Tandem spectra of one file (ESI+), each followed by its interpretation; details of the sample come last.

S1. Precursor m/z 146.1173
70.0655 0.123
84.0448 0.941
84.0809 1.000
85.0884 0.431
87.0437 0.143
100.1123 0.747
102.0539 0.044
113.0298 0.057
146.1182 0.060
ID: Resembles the [M+H]+ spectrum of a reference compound (CC(O)CNC(C)C(=O)O, m/z 148.0968); the precursor differs by +CH2 -O. So [M+H]+ of C7H15NO2. The scaffold is a hypothesis. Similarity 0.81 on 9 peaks. Eluted at 0.3 min.
Peak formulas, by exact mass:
  146.1182 precursor
  102.0539 C4H8NO2+ (C3H8 lost)
  100.1123 C6H14N+ (CH2O2 lost)
  84.0809 C5H10N+ (C2H6O2 lost)
  84.0448 C4H6NO+ (C3H10O lost)
  70.0655 C4H8N+ (C3H8O2 lost)

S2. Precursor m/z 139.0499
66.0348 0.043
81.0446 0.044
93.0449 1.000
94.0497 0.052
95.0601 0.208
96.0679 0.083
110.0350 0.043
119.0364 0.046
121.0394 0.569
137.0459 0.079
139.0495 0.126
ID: [M+H]+, C6H6N2O2, O=C(O)C=Cc1c[nH]cn1, Urocanic acid [level 2]. Class: Azoles. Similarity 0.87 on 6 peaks. Eluted at 0.3 min.
Peak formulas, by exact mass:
  121.0394 C6H5N2O+ (H2O lost)
  95.0601 C5H7N2+ (CO2 lost)
  93.0449 C5H5N2+ (CH2O2 lost)
  66.0348 C4H4N+ (C2H3NO2 lost)

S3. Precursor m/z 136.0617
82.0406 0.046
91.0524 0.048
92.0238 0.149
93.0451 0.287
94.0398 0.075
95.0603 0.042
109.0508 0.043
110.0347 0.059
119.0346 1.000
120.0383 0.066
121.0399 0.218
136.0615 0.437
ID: C5H5N5, [M+H]+: Adenine or an isomer (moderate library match). Nc1ncnc2[nH]cnc12. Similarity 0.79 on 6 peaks. Eluted at 0.3 min.
Peak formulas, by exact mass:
  136.0615 precursor
  119.0346 C5H3N4+ (NH3 lost)
  109.0508 C4H5N4+ (HCN lost)
  94.0398 C4H4N3+ (CH2N2 lost)
  92.0238 C4H2N3+ (CH4N2 lost)
  82.0406 C3H4N3+ (C2H2N2 lost)

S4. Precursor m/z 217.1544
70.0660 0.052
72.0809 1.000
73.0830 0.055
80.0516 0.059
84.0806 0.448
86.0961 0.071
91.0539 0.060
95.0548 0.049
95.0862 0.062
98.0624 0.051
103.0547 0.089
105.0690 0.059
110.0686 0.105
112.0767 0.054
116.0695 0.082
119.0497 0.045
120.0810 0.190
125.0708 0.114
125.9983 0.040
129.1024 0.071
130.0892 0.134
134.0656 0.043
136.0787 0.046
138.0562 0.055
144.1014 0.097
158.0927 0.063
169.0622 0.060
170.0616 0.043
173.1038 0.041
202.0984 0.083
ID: Ion C10H21N2O3+, likely [M+H]+ of C10H20N2O3; structure open. Class: Carboxylic acids and derivatives. Confidence 0.93. Eluted at 0.5 min.
Peak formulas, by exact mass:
  144.1014 C7H14NO2+ (C3H7NO lost)
  129.1024 C6H13N2O+ (C4H8O2 lost)
  120.0810 C8H10N+ (C2H11NO3 lost)
  119.0497 C8H7O+ (C2H14N2O2 lost)
  116.0695 C5H10NO2+ (C5H11NO lost)
  105.0690 C8H9+ (C2H12N2O3 lost)
  103.0547 C8H7+ (C2H14N2O3 lost)
  95.0862 C7H11+ (C3H10N2O3 lost)
  91.0539 C7H7+ (C3H14N2O3 lost)
  86.0961 C5H12N+ (C5H9NO3 lost)
  84.0806 C5H10N+ (C5H11NO3 lost)
  72.0809 C4H10N+ (C6H11NO3 lost)
  70.0660 C4H8N+ (C6H13NO3 lost)

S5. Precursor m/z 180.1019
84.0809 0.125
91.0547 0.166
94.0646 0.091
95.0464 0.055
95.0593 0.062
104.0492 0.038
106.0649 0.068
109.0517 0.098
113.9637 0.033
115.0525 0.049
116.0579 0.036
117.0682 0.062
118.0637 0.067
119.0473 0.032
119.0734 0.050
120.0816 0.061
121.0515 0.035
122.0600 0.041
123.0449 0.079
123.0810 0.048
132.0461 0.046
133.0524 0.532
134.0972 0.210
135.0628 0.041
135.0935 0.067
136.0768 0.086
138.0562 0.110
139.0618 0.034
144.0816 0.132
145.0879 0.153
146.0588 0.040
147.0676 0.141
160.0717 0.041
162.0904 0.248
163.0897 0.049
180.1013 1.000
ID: Ion C10H14NO2+, likely [M+H]+ of C10H13NO2; structure open. Confidence 0.92. Eluted at 0.6 min.
Peak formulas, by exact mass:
  180.1013 precursor
  162.0904 C10H12NO+ (H2O lost)
  147.0676 C9H9NO+•
  146.0588 C9H8NO+ (CH6O lost)
  145.0879 C10H11N+•
  134.0972 C9H12N+ (CH2O2 lost)
  133.0524 C8H7NO+•
  123.0810 C8H11O+ (C2H3NO lost)
  123.0449 C7H7O2+ (C3H7N lost)
  122.0600 C7H8NO+ (C3H6O lost)
  120.0816 C8H10N+ (C2H4O2 lost)
  109.0517 C6H7NO+•
  106.0649 C7H8N+ (C3H6O2 lost)
  104.0492 C7H6N+ (C3H8O2 lost)
  94.0646 C6H8N+ (C4H6O2 lost)
  91.0547 C7H7+ (C3H7NO2 lost)
  84.0809 C5H10N+ (C5H4O2 lost)

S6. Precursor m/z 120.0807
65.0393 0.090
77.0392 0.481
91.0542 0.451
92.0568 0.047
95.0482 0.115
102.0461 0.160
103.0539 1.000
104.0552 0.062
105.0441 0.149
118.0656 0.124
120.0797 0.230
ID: Composition C8H10N+; not identified further. Confidence 1.00. Eluted at 0.6 min.
Peak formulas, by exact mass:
  120.0797 precursor
  103.0539 C8H7+ (NH3 lost)
  102.0461 C8H6+•
  91.0542 C7H7+ (CH3N lost)
  77.0392 C6H5+ (C2H5N lost)
  65.0393 C5H5+ (C3H5N lost)

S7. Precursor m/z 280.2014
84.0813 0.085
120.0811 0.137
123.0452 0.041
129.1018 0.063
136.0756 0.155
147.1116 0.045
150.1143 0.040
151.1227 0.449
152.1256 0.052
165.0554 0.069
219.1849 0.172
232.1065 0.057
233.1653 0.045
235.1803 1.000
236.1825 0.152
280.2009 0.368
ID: Composition C15H26N3O2+; not identified further. Class: Carboxylic acids and derivatives. Confidence 0.99. Eluted at 0.6 min.
Peak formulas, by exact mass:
  280.2009 precursor
  235.1803 C14H23N2O+ (CH3NO lost)
  233.1653 C14H21N2O+ (CH5NO lost)
  219.1849 C14H23N2+ (CH3NO2 lost)
  151.1227 C9H15N2+ (C6H11NO2 lost)
  147.1116 C6H15N2O2+ (C9H11N lost)
  136.0756 C8H10NO+ (C7H16N2O lost)
  129.1018 C6H13N2O+ (C9H13NO lost)
  120.0811 C8H10N+ (C7H16N2O2 lost)
  84.0813 C5H10N+ (C10H16N2O2 lost)

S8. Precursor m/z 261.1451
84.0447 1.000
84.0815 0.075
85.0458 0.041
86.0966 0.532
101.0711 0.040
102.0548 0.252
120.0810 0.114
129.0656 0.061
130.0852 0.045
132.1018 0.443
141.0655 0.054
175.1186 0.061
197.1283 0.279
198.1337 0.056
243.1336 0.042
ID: Ion C11H21N2O5+, likely [M+H]+ of C11H20N2O5; structure open. Confidence 0.98. Eluted at 0.9 min.
Peak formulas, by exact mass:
  243.1336 C11H19N2O4+ (H2O lost)
  197.1283 C10H17N2O2+ (CH2O2 + H2O lost)
  141.0655 C6H9N2O2+ (C5H12O3 lost)
  132.1018 C6H14NO2+ (C5H7NO3 lost)
  130.0852 C6H12NO2+ (C5H9NO3 lost)
  129.0656 C5H9N2O2+ (C6H12O3 lost)
  120.0810 C8H10N+ (C3H11NO5 lost)
  102.0548 C4H8NO2+ (C7H13NO3 lost)
  101.0711 C4H9N2O+ (C7H12O4 lost)
  86.0966 C5H12N+ (C6H9NO5 lost)
  84.0815 C5H10N+ (C6H11NO5 lost)
  84.0447 C4H6NO+ (C7H15NO4 lost)
Structure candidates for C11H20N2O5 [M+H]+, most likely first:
  Glu-Leu, CC(C)CC(NC(=O)C(N)CCC(=O)O)C(=O)O, p=0.50
  glutamylisoleucine, CCC(C)C(NC(=O)C(N)CCC(=O)O)C(=O)O, p=0.04
  other, p=0.46

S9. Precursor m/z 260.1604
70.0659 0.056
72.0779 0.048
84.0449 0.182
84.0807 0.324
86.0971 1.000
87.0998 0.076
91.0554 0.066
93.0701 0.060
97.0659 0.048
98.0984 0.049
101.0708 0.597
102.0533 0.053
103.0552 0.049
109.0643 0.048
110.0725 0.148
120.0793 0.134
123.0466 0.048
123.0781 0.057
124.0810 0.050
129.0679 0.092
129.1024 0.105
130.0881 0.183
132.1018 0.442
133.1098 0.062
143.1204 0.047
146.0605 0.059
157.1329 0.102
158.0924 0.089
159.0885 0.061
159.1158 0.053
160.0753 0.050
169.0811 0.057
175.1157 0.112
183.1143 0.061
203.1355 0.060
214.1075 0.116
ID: Ion C11H22N3O4+, likely [M+H]+ of C11H21N3O4; structure open. Class: Carboxylic acids and derivatives. Confidence 0.93. Eluted at 1.0 min.
Peak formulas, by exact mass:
  214.1075 C10H16NO4+ (CH6N2 lost)
  160.0753 C10H10NO+ (CH12N2O3 lost)
  158.0924 C6H12N3O2+ (C5H10O2 lost)
  157.1329 C8H17N2O+ (C3H5NO3 lost)
  146.0605 C9H8NO+ (C2H14N2O3 lost)
  132.1018 C6H14NO2+ (C5H8N2O2 lost)
  129.1024 C6H13N2O+ (C5H9NO3 lost)
  109.0643 C7H9O+ (C4H13N3O3 lost)
  101.0708 C4H9N2O+ (C7H13NO3 lost)
  93.0701 C7H9+ (C4H13N3O4 lost)
  86.0971 C5H12N+ (C6H10N2O4 lost)
  84.0807 C5H10N+ (C6H12N2O4 lost)
  84.0449 C4H6NO+ (C7H16N2O3 lost)
  70.0659 C4H8N+ (C7H14N2O4 lost)

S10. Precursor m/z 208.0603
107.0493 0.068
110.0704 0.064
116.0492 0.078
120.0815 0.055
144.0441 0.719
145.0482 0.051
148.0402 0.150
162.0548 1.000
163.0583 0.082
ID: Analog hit: 2-oxo-1,2,3,4-tetrahydroquinoline-4-carboxylic acid | O=C1CC(C(=O)O)c2ccccc2N1 | [M+H]+ | delta +15.9949 | +O. That gives C10H9NO4 ([M+H]+). Likely change: an extra oxygen (hydroxylated or oxidized form). The formula is firmer than the structure. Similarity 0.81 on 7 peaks. Eluted at 1.0 min.
Peak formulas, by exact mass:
  162.0548 C9H8NO2+ (CH2O2 lost)
  144.0441 C9H6NO+ (CH2O2 + H2O lost)
  107.0493 C7H7O+ (C3H3NO3 lost)

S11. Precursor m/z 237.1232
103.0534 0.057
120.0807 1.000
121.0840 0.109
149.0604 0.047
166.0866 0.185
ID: Ion C12H17N2O3+, likely [M+H]+ of C12H16N2O3; structure open. Confidence 0.96. Eluted at 1.3 min.
Peak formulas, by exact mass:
  166.0866 C9H12NO2+ (C3H5NO lost)
  149.0604 C9H9O2+ (C3H8N2O lost)
  120.0807 C8H10N+ (C4H7NO3 lost)
  103.0534 C8H7+ (C4H10N2O3 lost)
Structure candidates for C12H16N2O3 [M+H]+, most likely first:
  2-(ethylcarbamoylamino)-3-phenylpropanoic acid, CCNC(=O)NC(Cc1ccccc1)C(=O)O, p=0.14
  Ala-phe, CC(N)C(=O)NC(Cc1ccccc1)C(=O)O, p=0.11
  beta-Ala-Phe, NCCC(=O)NC(Cc1ccccc1)C(=O)O, p=0.05
  other, p=0.70

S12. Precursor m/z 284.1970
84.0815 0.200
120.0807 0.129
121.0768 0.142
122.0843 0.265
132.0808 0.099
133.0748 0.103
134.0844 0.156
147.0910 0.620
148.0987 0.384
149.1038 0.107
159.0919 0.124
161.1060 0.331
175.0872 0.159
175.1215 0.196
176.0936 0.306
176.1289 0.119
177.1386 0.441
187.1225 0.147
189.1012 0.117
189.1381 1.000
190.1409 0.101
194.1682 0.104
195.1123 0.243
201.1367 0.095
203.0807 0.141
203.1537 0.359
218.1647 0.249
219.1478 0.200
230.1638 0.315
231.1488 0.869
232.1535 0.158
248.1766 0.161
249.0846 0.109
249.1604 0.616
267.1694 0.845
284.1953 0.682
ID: Ion C14H26N3O3+, likely [M+H]+ of C14H25N3O3; structure open. Confidence 0.82. Eluted at 1.3 min.
Peak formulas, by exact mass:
  284.1953 precursor
  267.1694 C14H23N2O3+ (NH3 lost)
  249.1604 C14H21N2O2+ (H2O + NH3 lost)
  248.1766 C14H22N3O+ (2 H2O lost)
  231.1488 C14H19N2O+ (2 H2O + NH3 lost)
  230.1638 C14H20N3+ (3 H2O lost)
  219.1478 C13H19N2O+ (CH7NO2 lost)
  218.1647 C13H20N3+ (CH6O3 lost)
  203.1537 C13H19N2+ (CH7NO3 lost)
  195.1123 C10H15N2O2+ (C4H11NO lost)
  189.1381 C12H17N2+ (C2H9NO3 lost)
  189.1012 C11H13N2O+ (C3H13NO2 lost)
  187.1225 C12H15N2+ (C2H11NO3 lost)
  177.1386 C11H17N2+ (C3H9NO3 lost)
  176.1289 C8H18NO3+ (C6H8N2 lost)
  175.1215 C11H15N2+ (C3H11NO3 lost)
  148.0987 C9H12N2+•
  147.0910 C9H11N2+ (C5H15NO3 lost)
  134.0844 C8H10N2+•
  133.0748 C8H9N2+ (C6H17NO3 lost)
  132.0808 C9H10N+ (C5H16N2O3 lost)
  122.0843 C7H10N2+•
  121.0768 C7H9N2+ (C7H17NO3 lost)
  120.0807 C8H10N+ (C6H16N2O3 lost)
  84.0815 C5H10N+

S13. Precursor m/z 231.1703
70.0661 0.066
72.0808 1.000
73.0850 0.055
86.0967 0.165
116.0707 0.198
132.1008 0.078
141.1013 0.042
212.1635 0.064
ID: Ion C11H23N2O3+, likely [M+H]+ of C11H22N2O3; structure open. Class: Carboxylic acids and derivatives. Confidence 0.97. Eluted at 1.8 min.
Peak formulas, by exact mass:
  141.1013 C7H13N2O+ (C4H10O2 lost)
  132.1008 C6H14NO2+ (C5H9NO lost)
  116.0707 C5H10NO2+ (C6H13NO lost)
  86.0967 C5H12N+ (C6H11NO3 lost)
  72.0808 C4H10N+ (C7H13NO3 lost)
  70.0661 C4H8N+ (C7H15NO3 lost)

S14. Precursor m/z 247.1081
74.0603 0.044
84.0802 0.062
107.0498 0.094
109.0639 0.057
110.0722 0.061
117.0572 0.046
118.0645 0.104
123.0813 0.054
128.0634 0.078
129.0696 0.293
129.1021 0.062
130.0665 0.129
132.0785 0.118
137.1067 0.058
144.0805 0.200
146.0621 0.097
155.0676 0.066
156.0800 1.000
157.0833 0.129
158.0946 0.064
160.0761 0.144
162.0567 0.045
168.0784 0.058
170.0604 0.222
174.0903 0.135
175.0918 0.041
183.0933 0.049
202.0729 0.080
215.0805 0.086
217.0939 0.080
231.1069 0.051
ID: Ion C13H15N2O3+, likely [M+H]+ of C13H14N2O3; structure open. Confidence 0.95. Eluted at 2.1 min.
Peak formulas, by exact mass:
  215.0805 C12H11N2O2+ (CH4O lost)
  174.0903 C11H12NO+ (C2H3NO2 lost)
  170.0604 C11H8NO+ (C2H7NO2 lost)
  160.0761 C10H10NO+ (C3H5NO2 lost)
  156.0800 C11H10N+ (C2H5NO3 lost)
  144.0805 C10H10N+ (C3H5NO3 lost)
  129.0696 C10H9+ (C3H6N2O3 lost)
  118.0645 C8H8N+ (C5H7NO3 lost)
  109.0639 C7H9O+ (C6H6N2O2 lost)
  107.0498 C7H7O+ (C6H8N2O2 lost)
  84.0802 C5H10N+ (C8H5NO3 lost)
  74.0603 C3H8NO+ (C10H7NO2 lost)
Structure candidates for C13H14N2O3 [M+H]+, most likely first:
  O=C(O)C1Cc2c([nH]c3ccccc23)C(CO)N1, p=0.38
  3-(2-acetyl-1H-indol-3-yl)-2-aminopropanoic acid, CC(=O)c1[nH]c2ccccc2c1CC(N)C(=O)O, p=0.04
  3-(3-acetylindol-3-yl)-2-aminopropanoic acid, CC(=O)C1(CC(N)C(=O)O)C=Nc2ccccc21, p=0.03
  other, p=0.55

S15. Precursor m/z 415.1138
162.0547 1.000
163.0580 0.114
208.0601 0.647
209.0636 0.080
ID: Composition C20H19N2O8+; not identified further. Confidence 0.98. Eluted at 2.3 min.
Peak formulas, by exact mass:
  208.0601 C10H10NO4+
  162.0547 C9H8NO2+

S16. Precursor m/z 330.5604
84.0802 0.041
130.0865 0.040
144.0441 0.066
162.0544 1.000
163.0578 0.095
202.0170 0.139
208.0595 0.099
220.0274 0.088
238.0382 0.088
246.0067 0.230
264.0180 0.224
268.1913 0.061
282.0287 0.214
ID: No confident match or formula. Eluted at 2.3 min.

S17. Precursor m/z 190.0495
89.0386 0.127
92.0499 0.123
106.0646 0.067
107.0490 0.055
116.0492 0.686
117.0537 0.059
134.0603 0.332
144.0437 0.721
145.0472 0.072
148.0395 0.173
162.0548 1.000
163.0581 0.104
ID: Level 3: related to the [M+H]+ ion of 3-Cyano-7-hydroxycoumarin, N#Cc1cc2ccc(O)cc2oc1=O, with +H2 (+2.0157 Da). So [M+H]+ of C10H7NO3. Reads as two more hydrogens (a reduced form). The scaffold is a hypothesis. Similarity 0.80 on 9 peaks. Eluted at 2.3 min.
Peak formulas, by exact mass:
  162.0548 C9H8NO2+ (CO lost)
  144.0437 C9H6NO+ (CH2O2 lost)
  134.0603 C8H8NO+ (C2O2 lost)
  116.0492 C8H6N+ (C2H2O3 lost)
  107.0490 C7H7O+ (C3HNO2 lost)
  106.0646 C7H8N+ (C3O3 lost)
  89.0386 C7H5+ (C3H3NO3 lost)

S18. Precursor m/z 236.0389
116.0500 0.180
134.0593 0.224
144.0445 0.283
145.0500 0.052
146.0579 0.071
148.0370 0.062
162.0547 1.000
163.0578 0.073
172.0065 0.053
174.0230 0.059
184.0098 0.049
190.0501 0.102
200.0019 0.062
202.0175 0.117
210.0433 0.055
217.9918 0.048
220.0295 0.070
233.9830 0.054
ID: C8H11FNO4S+ fits the precursor and fragments; [M+H]+ of C8H10FNO4S. Structure not assigned. Eluted at 2.4 min.
Peak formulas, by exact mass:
  202.0175 C7H8NO4S+ (CH3F lost)
  190.0501 C7H9FNO4+ (CH2S lost)
  162.0547 C6H9FNO3+ (C2H2OS lost)
  144.0445 C6H7FNO2+ (C2H4O2S lost)
  134.0593 C8H8NO+ (H3FO3S lost)

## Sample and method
Species: Mus musculus
Instrument: maXis
Preparation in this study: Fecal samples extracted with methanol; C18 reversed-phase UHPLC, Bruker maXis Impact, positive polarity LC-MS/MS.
Extract: methanol
Method: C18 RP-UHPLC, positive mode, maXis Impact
Material: feces
Title: SEED Mouse Fecal
Keywords: mouse, fecal, SEED
